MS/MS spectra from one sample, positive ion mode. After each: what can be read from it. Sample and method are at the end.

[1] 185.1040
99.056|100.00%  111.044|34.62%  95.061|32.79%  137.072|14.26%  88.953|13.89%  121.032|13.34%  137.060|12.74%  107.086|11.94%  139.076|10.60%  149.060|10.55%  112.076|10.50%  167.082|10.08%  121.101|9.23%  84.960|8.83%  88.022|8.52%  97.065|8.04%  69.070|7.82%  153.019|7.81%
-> Composition C7H13N4O2+; not identified further. Estimated probability 0.91. It comes off at 5.0 min.
Peaks: 69.070 C5H9+; 95.061 C5H7N2+; 99.056 C4H7N2O+; 112.076 C6H10NO+

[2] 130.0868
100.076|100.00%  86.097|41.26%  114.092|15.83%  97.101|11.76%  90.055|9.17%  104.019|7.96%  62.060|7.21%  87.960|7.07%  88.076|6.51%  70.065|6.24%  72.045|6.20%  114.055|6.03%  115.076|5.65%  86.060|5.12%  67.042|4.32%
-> Ion C6H12NO2+, likely [M+H]+ of C6H11NO2; structure open. Estimated probability 0.92. It comes off at 6.1 min.
Peaks: 62.060 C2H8NO+; 70.065 C4H8N+; 72.045 C3H6NO+; 86.060 C4H8NO+; 86.097 C5H12N+; 88.076 C4H10NO+; 90.055 C3H8NO2+; 100.076 C5H10NO+; 114.055 C5H8NO2+

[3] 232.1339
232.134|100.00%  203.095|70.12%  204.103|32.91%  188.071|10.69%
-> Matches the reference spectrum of 7-Diethylamino-4-methylcoumarin. Formula C14H17NO2, ion [M+H]+, structure CCN(CC)c1ccc2c(C)cc(=O)oc2c1. (Phenylpropanoids and polyketides / Coumarins and derivatives). It comes off at 15.7 min.
Peaks: 188.071 C11H10NO2+; 203.095 C12H13NO2+•; 204.103 C12H14NO2+; 232.134 C14H18NO2+ (precursor)

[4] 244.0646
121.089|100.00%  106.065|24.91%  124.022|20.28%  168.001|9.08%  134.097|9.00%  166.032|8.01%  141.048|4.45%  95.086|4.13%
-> Level 4: C10H13NO4S | [M+H]+. It comes off at 10.7 min.
Peaks: 95.086 C7H11+; 106.065 C7H8N+; 121.089 C8H11N+•; 124.022 C6H6NS+; 134.097 C9H12N+; 166.032 C8H8NOS+

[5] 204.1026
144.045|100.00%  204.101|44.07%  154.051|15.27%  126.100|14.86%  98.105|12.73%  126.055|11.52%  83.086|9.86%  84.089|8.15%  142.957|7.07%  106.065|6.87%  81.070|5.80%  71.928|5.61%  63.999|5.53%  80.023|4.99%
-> Composition C12H14NO2+; not identified further. Estimated probability 0.99. It comes off at 12.7 min.
Peaks: 81.070 C6H9+; 83.086 C6H11+; 106.065 C7H8N+; 126.055 C6H8NO2+; 144.045 C9H6NO+; 204.101 C12H14NO2+ (precursor)

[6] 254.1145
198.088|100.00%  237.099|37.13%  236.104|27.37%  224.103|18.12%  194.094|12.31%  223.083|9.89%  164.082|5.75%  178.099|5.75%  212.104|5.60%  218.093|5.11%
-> Composition C11H16N3O4+; not identified further. Estimated probability 0.94. It comes off at 6.2 min.
Peaks: 164.082 C8H10N3O+; 178.099 C9H12N3O+; 194.094 C9H12N3O2+; 198.088 C8H12N3O3+; 212.104 C9H14N3O3+; 218.093 C11H12N3O2+; 224.103 C10H14N3O3+; 236.104 C11H14N3O3+

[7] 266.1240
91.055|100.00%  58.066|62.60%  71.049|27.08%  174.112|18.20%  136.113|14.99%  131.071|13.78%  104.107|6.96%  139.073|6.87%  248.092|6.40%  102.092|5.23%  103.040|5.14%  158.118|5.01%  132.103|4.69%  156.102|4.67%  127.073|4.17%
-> Precursor ion composition C10H20NO7+; no structure assigned. It comes off at 6.4 min.
Peaks: 71.049 C4H7O+; 91.055 C7H7+; 103.040 C4H7O3+; 131.071 C6H11O3+; 156.102 C8H14NO2+; 158.118 C8H16NO2+; 174.112 C8H16NO3+

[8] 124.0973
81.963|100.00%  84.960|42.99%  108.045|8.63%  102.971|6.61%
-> No annotation. It comes off at 5.0 min.

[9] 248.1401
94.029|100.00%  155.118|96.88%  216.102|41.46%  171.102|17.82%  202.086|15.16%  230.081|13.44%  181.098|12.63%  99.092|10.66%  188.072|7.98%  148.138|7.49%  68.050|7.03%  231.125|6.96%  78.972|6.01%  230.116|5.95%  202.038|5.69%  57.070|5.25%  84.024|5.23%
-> Ion C13H18N3O2+, likely [M+H]+ of C13H17N3O2; structure open. Estimated probability 0.95. It comes off at 9.9 min.
Peaks: 57.070 C4H9+; 68.050 C4H6N+; 94.029 C5H4NO+; 99.092 C5H11N2+; 155.118 C8H15N2O+; 181.098 C9H13N2O2+; 188.072 C11H10NO2+; 202.086 C12H12NO2+

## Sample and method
Instrument: Q Exactive
Preparation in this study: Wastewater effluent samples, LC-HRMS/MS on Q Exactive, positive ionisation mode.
Study design: Swiss wastewater treatment plant effluent samples were measured by LC-HRMS/MS for retrospective non-target analysis in regulatory water monitoring. Samples come from many plants collected in two different weeks.
Sample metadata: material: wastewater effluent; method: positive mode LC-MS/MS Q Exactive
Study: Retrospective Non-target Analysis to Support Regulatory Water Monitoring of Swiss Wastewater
Keywords: wastewater, wastewater effluent
Repository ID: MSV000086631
